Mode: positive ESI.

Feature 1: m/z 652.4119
ms2 = {89.0598: (9999, "C4H9O2+"), 133.0863: (5122, "C6H13O3+"), 87.0442: (1351, "C4H7O2+"), 177.1124: (923, "C8H17O4+"), 131.0706: (380, "C6H11O3+"), 90.0632: 371}
Call: Formula C28H58O15, ion [M+NH4]+. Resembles HO-PEG14-OH (OCCOCCOCCOCCOCCOCCOCCOCCOCCOCCOCCOCCOCCOCCO) but not peak for peak; possibly an isomer. Observed at 171 s.

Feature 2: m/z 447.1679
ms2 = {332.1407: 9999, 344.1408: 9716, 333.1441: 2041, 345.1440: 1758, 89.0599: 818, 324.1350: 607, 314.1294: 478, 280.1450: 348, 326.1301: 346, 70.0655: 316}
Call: Unknown. Observed at 167 s.

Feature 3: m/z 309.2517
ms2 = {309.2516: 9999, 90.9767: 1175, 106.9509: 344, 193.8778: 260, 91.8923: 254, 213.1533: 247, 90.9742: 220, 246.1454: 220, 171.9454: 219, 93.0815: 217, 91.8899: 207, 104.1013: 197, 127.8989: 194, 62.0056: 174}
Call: Unknown. Observed at 307 s.

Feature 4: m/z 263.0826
ms2 = {263.0828: (9999, "C13H12FN2O3+ (precursor)"), 245.0722: (1631, "C13H10FN2O2+ loss of H2O"), 246.0756: 243, 204.0332: (207, "C10H5FN2O2+•"), 217.0774: (113, "C12H10FN2O+ loss of CH2O2"), 177.0824: (72, "C10H10FN2+ loss of C3H2O3")}
Call: Ion C13H12FN2O3+, likely [M+H]+ of C13H11FN2O3; structure open. Class: Quinolines and derivatives. Observed at 190 s.
Possible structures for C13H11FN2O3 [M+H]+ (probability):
- Nc1cc2c(cc1F)c(=O)c(C(=O)O)cn2C1CC1: 21%
- none of these: 79%

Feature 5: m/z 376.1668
ms2 = {376.1670: (9999, "C19H23FN3O4+ (precursor)"), 332.1772: (3886, "C18H23FN3O2+ loss of CO2"), 333.1806: 869, 260.1195: 478, 245.1086: 388, 286.0985: (289, "C15H13FN3O2+ loss of C4H10O2"), 358.1560: (211, "C19H21FN3O3+ loss of H2O"), 312.1706: (173, "C18H22N3O2+ loss of CHFO2"), 70.0655: (170, "C4H8N+"), 84.0809: 136}
Call: Ion C19H23FN3O4+, likely [M+H]+ of C19H22FN3O4; structure open. Class: Quinolines and derivatives. Observed at 154 s.
Possible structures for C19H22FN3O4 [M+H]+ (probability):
- O=C(O)c1cn(C2CC2)c2cc(N3CCN(CCO)CC3)c(F)cc2c1=O (in silico): 20%
- Gatifloxacin, COc1c(N2CCNC(C)C2)c(F)cc2c(=O)c(C(=O)O)cn(C3CC3)c12: 7%
- Cc1c(F)c(N2CCNC(CO)C2)cc2c1c(=O)c(C(=O)O)cn2C1CC1: 3%
- none of these: 70%

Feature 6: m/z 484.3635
ms2 = {413.3053: (9999, "C27H41O3+ loss of H9NO3"), 431.3159: (3276, "C27H43O4+ loss of 2 H2O + NH3"), 414.3087: 2937, 432.3201: 1069, 159.1172: (983, "C12H15+"), 145.1014: (933, "C11H13+"), 213.1644: (932, "C16H21+"), 113.0962: (828, "C7H13O+"), 95.0856: (765, "C7H11+"), 147.1171: (741, "C11H15+"), 253.1953: (681, "C19H25+"), 101.0599: 659, 227.1796: (655, "C17H23+"), 255.2108: (639, "C19H27+"), 367.3004: 632, 173.1329: (549, "C13H17+"), 135.1174: (517, "C10H15+"), 133.1015: (499, "C10H13+"), 161.1326: (486, "C12H17+"), 93.0700: (436, "C7H9+"), 241.1955: (431, "C18H25+"), 484.3615: (422, "C27H50NO6+ (precursor)"), 201.1644: (398, "C15H21+"), 107.0858: (396, "C8H11+"), 105.0701: (363, "C8H9+"), 123.1171: (335, "C9H15+"), 199.1490: (333, "C15H19+"), 81.0701: (325, "C6H9+")}
Call: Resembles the [M+NH4]+ spectrum of trihydroxycholestanoic acid (CC(CCCC(C)C1CCC2C3C(O)CC4CC(O)CCC4(C)C3CC(O)C12C)C(=O)O, m/z 468.3684); the precursor differs by +O. Formula C27H46O6, [M+NH4]+. Probably an extra oxygen (hydroxylated or oxidized form); the site is not known. The scaffold is a hypothesis. Observed at 271 s.

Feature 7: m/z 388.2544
ms2 = {89.0598: (9999, "C4H9O2+ from *CCOCCO"), 133.0863: (6118, "C6H13O3+ from *CCOCCOCCO"), 371.2277: (1731, "C16H35O9+ loss of NH3"), 177.1124: (1476, "C8H17O4+ from *CCOCCOCCOCCO"), 90.0631: 420, 134.0896: 392, 372.2311: 373, 87.0442: 367}
Call: C16H34O9, seen as [M+NH4]+; assigned to Octaethylene glycol, OCCOCCOCCOCCOCCOCCOCCOCCO. Class: Organooxygen compounds. Observed at 144 s.
Possible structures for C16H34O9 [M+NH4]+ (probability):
- Octaethylene glycol, OCCOCCOCCOCCOCCOCCOCCOCCO: 90%
- none of these: 10%

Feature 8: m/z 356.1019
ms2 = {89.0598: 9999, 356.1018: (7231, "C16H16FN3NaO4+ (precursor)"), 59.0496: (6503, "C3H7O+"), 133.0862: 6410, 103.0755: (4865, "C5H11O2+"), 124.0762: 4204, 90.9767: 1920, 73.0287: (1758, "C3H5O2+"), 177.1124: 1626, 338.1600: 1368, 220.9346: 1213, 87.0443: (1045, "C4H7O2+"), 116.0708: (995, "C5H10NO2+"), 80.0546: 959, 124.0808: 850, 316.0644: 845, 102.0677: 792, 58.0418: 745, 134.0893: 712, 85.0286: (695, "C4H5O2+"), 86.0965: (689, "C5H12N+"), 147.1022: 684, 91.8919: 624, 339.1635: 513, 192.1019: (508, "C11H14NO2+"), 125.0791: 474, 164.1073: (446, "C10H14NO+"), 165.0523: (441, "C7H10NaO3+")}
Call: Ion C16H16FN3NaO4+, likely [M+Na]+ of C16H16FN3O4; structure open. Class: Quinolines and derivatives. This ion alone may not settle the call. Observed at 184 s.

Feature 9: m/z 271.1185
ms2 = {137.0601: (9999, "C8H9O2+"), 271.1189: (3403, "C13H19O6+ (precursor)"), 228.0768: 1648, 179.0704: (1465, "C10H11O3+ loss of C3H8O3"), 138.0636: 986, 253.1079: (965, "C13H17O5+ loss of H2O"), 198.0918: 942, 84.9598: 940, 178.0613: 787, 90.9767: 633, 192.9112: 591, 174.9004: 524, 140.0821: 488, 248.9008: 483, 175.0758: (482, "C11H11O2+ loss of C2H8O4"), 212.1649: 460, 110.0716: 449, 225.0610: 434, 86.0966: 430, 70.0654: 401, 84.0809: 394, 220.9055: 392, 57.0339: 391, 248.0768: 329}
Call: Ion C13H19O6+, likely [M+H]+ of C13H18O6; structure open. Observed at 148 s.
Possible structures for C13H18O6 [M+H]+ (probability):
- COc1cc(CCC(=O)OCC(O)CO)ccc1O (in silico): 10%
- COc1ccc(CCC(=O)OCC(O)CO)cc1O (in silico): 4%
- COc1cc(CCC(=O)OC(CO)CO)ccc1O (in silico): 3%
- none of these: 83%

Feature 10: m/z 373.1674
ms2 = {373.1673: (9999, "C19H22FN4O3+ (precursor)"), 288.1508: 7792, 245.1087: 3156, 329.1775: (2397, "C18H22FN4O+ loss of CO2"), 219.0930: 2121, 332.1406: (1799, "C17H19FN3O3+ loss of C2H3N"), 89.0598: 1772, 268.1446: (1670, "C16H18N3O+"), 289.1544: 1239, 111.0919: (1217, "C6H11N2+"), 133.0862: 735, 85.0762: (597, "C4H9N2+"), 330.1815: 485, 70.0655: (479, "C4H8N+"), 246.1123: 419, 231.0930: 314, 269.1479: 292, 333.1440: 270, 145.0861: 236, 263.0829: 235}
Call: Ion C19H22FN4O3+, likely [M+H]+ of C19H21FN4O3; structure open. Class: Quinolines and derivatives. Observed at 168 s.
Possible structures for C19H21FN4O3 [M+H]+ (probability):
- CC(=N)N1CCN(c2cc3c(cc2F)c(=O)c(C(=O)O)cn3C2CC2)CC1 (in silico): 11%
- none of these: 89%

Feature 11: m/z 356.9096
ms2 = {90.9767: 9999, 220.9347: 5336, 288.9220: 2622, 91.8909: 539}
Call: No confident match or formula. Observed at 345 s.

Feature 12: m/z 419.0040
ms2 = {419.0040: (9999, "C12H19Cl3NaO8+ (precursor)"), 221.0189: (7631, "C6H11ClNaO5+"), 238.9850: (7260, "C6H10Cl2NaO4+"), 240.9820: 1898, 85.0286: (1064, "C4H5O2+"), 200.9898: 661, 223.0159: 645, 203.0086: (464, "C6H9ClNaO4+"), 202.9872: 440, 222.0225: 403, 165.0129: 269, 239.9885: 262}
Call: Formula C12H19Cl3O8, ion [M+Na]+. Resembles Sucralose (C1(OC2(CCl)OC(CCl)C(O)C2O)OC(CO)C(Cl)C(O)C1O) but not peak for peak; possibly an isomer. Belongs to Organic oxygen compounds > Organooxygen compounds. Observed at 144 s.

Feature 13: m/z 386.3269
ms2 = {85.0285: (9999, "C4H5O2+"), 386.3270: (3899, "C22H44NO4+ (precursor)"), 90.9767: 2429, 91.8912: 1734, 89.0600: 1094, 133.0860: 1044, 81.0700: (885, "C6H9+"), 169.8238: 854, 95.0856: (817, "C7H11+"), 249.9156: 781, 60.0813: (710, "C3H10N+"), 218.0215: 691, 106.9597: 662, 137.0875: 644, 77.8888: 618}
Call: Composition C22H44NO4+; not identified further. Class: Fatty Acyls. Observed at 302 s.

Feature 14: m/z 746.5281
ms2 = {59.0496: (9999, "C3H7O+"), 131.0706: (9667, "C6H11O3+"), 89.0598: (1514, "C4H9O2+"), 117.0912: (1245, "C6H13O2+"), 103.0755: (1244, "C5H11O2+"), 164.9209: 1117, 133.0865: (666, "C6H13O3+"), 132.0739: 543, 670.1729: 473, 447.6743: 463, 205.1655: 443, 129.9759: 422, 558.8203: 416, 64.0506: 388, 167.0585: 377, 66.9516: 326, 57.9498: 322, 53.9165: 309}
Call: Ion C36H76NO14+, likely [M+NH4]+ of C36H72O14; structure open. Class: Organooxygen compounds. Observed at 298 s.
Possible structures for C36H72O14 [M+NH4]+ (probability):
- CC(O)COC(C)COC(C)COC(C)COC(C)COC(C)COC(C)COC(C)COC(C)COC(C)COC(C)COCCC(=O)O: 15%
- none of these: 85%

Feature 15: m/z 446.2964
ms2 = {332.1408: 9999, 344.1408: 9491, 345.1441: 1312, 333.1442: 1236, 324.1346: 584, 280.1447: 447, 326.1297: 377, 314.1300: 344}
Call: No confident match or formula. Observed at 165 s.

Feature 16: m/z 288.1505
ms2 = {288.1510: (9999, "C16H19FN3O+ (precursor)"), 245.1087: (1531, "C14H14FN2O+ loss of C2H5N"), 268.1448: (523, "C16H18N3O+ loss of HF"), 231.0930: (297, "C13H12FN2O+ loss of C3H7N"), 246.1124: 232, 204.0699: (192, "C11H9FN2O+•"), 205.0779: (152, "C11H10FN2O+ loss of C5H9N"), 269.1485: 149, 203.0623: (122, "C11H8FN2O+ loss of C5H11N"), 90.9769: 116, 70.0654: (79, "C4H8N+"), 286.1354: 78, 191.0618: (73, "C10H8FN2O+ loss of C6H11N"), 227.1056: 72, 261.0796: 72, 240.1131: 57, 232.0965: 56}
Call: Composition C16H19FN3O+; not identified further. Class: Quinolines and derivatives. Possibly formed in the source. Observed at 152 s.

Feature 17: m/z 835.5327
ms2 = {429.2615: (9999, "C24H38NaO5+"), 89.0598: 7182, 133.0862: 2861, 430.2646: 2695, 73.0287: (2274, "C3H5O2+"), 87.0442: (2262, "C4H7O2+"), 177.1127: 1013, 102.0676: 962, 73.0651: (950, "C4H9O+"), 80.0546: 724, 221.1383: 484, 113.0597: 387, 117.0912: 346, 124.0810: 334}
Call: Composition C48H76NaO10+; not identified further. Observed at 244 s.

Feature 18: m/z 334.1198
ms2 = {334.1201: (9999, "C16H17FN3O4+ (precursor)"), 316.1093: (1378, "C16H15FN3O3+ loss of H2O"), 72.0447: (359, "C3H6NO+"), 217.0409: 238, 317.1126: 235, 230.0489: (230, "C12H7FN2O2+•"), 245.0722: 161, 289.1546: 62}
Call: Ion C16H17FN3O4+, likely [M+H]+ of C16H16FN3O4; structure open. Class: Quinolines and derivatives. Observed at 183 s.
Possible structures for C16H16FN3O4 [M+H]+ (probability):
- O=CNCCNc1cc2c(cc1F)c(=O)c(C(=O)O)cn2C1CC1 (in silico): 17%
- CC1COc2c(N3CC(N)C3)c(F)cc3c(=O)c(C(=O)O)cn1c23: 8%
- none of these: 75%

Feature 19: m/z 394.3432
ms2 = {100.0758: (9999, "C5H10NO+"), 394.3431: (8573, "C23H44N3O2+ (precursor)"), 278.2481: (1044, "C18H32NO+"), 72.0810: (672, "C4H10N+"), 377.3156: 601, 133.1013: (516, "C10H13+"), 90.9768: 499, 135.1176: (499, "C10H15+"), 145.1012: (487, "C11H13+"), 282.2713: 451, 65.0107: 424, 118.1590: 418, 283.9248: 417, 116.8768: 412, 67.0929: 411, 76.0030: 400}
Call: Ion C23H44N3O2+, likely [M+H]+ of C23H43N3O2; structure open. Observed at 251 s.
Possible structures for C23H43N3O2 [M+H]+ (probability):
- CCCCCC=CCC=CCCCC(=O)NCCCCNCCCNC(C)=O (in silico): 15%
- none of these: 85%

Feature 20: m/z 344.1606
ms2 = {344.1607: (9999, "C18H22N3O4+ (precursor)"), 300.1708: (2477, "C17H22N3O2+ loss of CO2"), 326.1495: (605, "C18H20N3O3+ loss of H2O"), 257.1286: (598, "C15H17N2O2+ loss of C3H5NO2"), 301.1743: 374, 243.1129: (244, "C14H15N2O2+"), 89.0598: 237, 243.0768: (219, "C13H11N2O3+"), 186.1493: 173, 86.0965: (165, "C5H12N+"), 258.1320: 156, 327.1523: 156, 133.0862: 149, 84.0809: (128, "C5H10N+"), 70.0654: (105, "C4H8N+"), 216.0896: 98, 137.0598: 98, 58.0656: 85, 229.0967: 83, 227.0817: 80, 203.0820: 77}
Call: Ion C18H22N3O4+, likely [M+H]+ of C18H21N3O4; structure open. Observed at 150 s.
Possible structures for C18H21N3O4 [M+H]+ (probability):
- CC1COc2c(N3CCN(C)CC3)ccc3c(=O)c(C(=O)O)cn1c23: 34%
- none of these: 66%

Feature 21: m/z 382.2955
ms2 = {382.2954: (9999, "C22H40NO4+ (precursor)"), 85.0286: (9472, "C4H5O2+"), 69.0703: (5888, "C5H9+"), 60.0813: (2605, "C3H10N+"), 123.1171: (2262, "C9H15+"), 109.1014: (1931, "C8H13+"), 83.0857: (665, "C6H11+"), 144.1022: (595, "C7H14NO2+"), 153.1277: (595, "C10H17O+"), 97.1013: (576, "C7H13+"), 203.1802: (500, "C15H23+"), 255.1592: (473, "C14H23O4+"), 95.0855: (471, "C7H11+"), 81.0701: (453, "C6H9+"), 139.1123: (431, "C9H15O+"), 241.1436: 365, 70.0736: 315, 165.1276: 308, 147.1174: 302, 121.1015: 295}
Call: Fragments are those of a acylcarnitine. Mass fits CAR 15:2, C22H39NO4, as [M+H]+. Observed at 272 s.

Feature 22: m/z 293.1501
ms2 = {147.0444: (9999, "C9H7O2+"), 293.1500: (2243, "C15H21N2O4+ (precursor)"), 129.1029: (750, "C6H13N2O+"), 179.1183: (619, "C10H15N2O+"), 84.0810: (603, "C5H10N+"), 275.1395: (576, "C15H19N2O3+ loss of H2O"), 86.0967: (534, "C5H12N+"), 248.1041: 464, 148.0479: 425, 250.1301: 399, 72.0812: 390, 274.1555: 373, 70.0656: 333, 180.1026: 323, 161.1076: 307}
Call: Ion C15H21N2O4+, likely [M+H]+ of C15H20N2O4; structure open. Observed at 143 s.
Possible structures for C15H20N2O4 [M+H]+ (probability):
- NCCCCC(NC(=O)C=Cc1ccc(O)cc1)C(=O)O (in silico): 8%
- NC(CCCCNC(=O)C=Cc1ccc(O)cc1)C(=O)O (in silico): 6%
- Phenyl-butyryl-glutamine, NC(=O)CCC(NC(=O)CCCc1ccccc1)C(=O)O: 6%
- none of these: 80%

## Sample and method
Organism or sample type: Homo sapiens
Mass spectrometer: Q Exactive
Preparation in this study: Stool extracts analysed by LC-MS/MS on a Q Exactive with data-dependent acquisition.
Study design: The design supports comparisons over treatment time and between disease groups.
Run details: time: week 2; material: feces; clinical group: Crohn's disease
Dataset: Untargeted Metabolomics Samples UCSD
Keywords: untargeted metabolomics, LCMS
